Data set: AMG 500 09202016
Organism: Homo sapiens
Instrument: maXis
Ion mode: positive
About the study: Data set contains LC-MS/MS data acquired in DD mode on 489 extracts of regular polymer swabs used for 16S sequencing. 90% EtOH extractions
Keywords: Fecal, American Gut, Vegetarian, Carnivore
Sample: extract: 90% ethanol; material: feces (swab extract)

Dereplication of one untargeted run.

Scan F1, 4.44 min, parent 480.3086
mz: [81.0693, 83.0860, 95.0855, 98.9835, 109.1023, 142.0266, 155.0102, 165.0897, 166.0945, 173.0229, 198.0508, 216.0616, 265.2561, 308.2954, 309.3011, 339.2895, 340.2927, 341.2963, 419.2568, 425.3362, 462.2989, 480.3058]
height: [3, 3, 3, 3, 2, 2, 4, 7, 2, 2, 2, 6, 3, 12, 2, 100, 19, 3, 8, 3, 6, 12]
ann: [null, null, null, null, null, null, null, null, null, null, null, null, null, "C20H38NO+", null, "C21H39O3+", null, null, null, null, "C23H45NO6P+", "C23H47NO7P+ (precursor)"]
ID: lysophosphatidylethanolamine; LPE 18:1; C23H46NO7P; [M+H]+.

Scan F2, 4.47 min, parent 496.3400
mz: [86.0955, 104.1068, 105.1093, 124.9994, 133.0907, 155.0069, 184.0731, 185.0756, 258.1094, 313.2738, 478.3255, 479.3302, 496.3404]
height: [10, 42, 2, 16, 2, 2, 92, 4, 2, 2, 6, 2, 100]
ann: ["C5H12N+", "C5H14NO+", null, "C2H6O4P+", null, null, "C5H15NO4P+", null, null, null, null, null, "C24H51NO7P+ (precursor)"]
ID: Lipid: LPC 16:0 (C24H50NO7P, [M+H]+).

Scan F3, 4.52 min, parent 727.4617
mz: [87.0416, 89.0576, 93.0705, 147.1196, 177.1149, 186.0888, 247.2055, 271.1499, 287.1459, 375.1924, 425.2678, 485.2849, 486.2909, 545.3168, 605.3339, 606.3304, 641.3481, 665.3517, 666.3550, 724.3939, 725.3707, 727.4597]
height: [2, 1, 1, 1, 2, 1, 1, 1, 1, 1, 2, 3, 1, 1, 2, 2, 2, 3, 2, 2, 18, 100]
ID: No annotation.

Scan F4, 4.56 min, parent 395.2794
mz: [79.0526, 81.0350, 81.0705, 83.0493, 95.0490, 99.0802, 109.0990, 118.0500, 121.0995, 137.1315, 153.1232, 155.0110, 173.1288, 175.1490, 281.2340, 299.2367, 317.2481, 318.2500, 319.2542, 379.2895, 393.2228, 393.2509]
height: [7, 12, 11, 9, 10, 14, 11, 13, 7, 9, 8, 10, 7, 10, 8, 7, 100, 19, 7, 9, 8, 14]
ann: [null, null, "C6H9+", "C5H7O+", "C6H7O+", "C6H11O+", null, null, null, "C10H17+", null, null, null, null, null, "C21H31O+", "C21H33O2+", null, null, null, null, null]
ID: Ion formula C23H39O5+; adduct and structure open.

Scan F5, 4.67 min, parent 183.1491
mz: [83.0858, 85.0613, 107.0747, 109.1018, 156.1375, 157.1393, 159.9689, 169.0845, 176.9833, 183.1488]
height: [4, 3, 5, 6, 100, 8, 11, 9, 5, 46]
ann: ["C6H11+", null, null, "C8H13+", "C9H18NO+", null, null, null, null, "C10H19N2O+ (precursor)"]
ID: C10H19N2O+; most likely C10H18N2O as [M+H]+. No structure assigned.
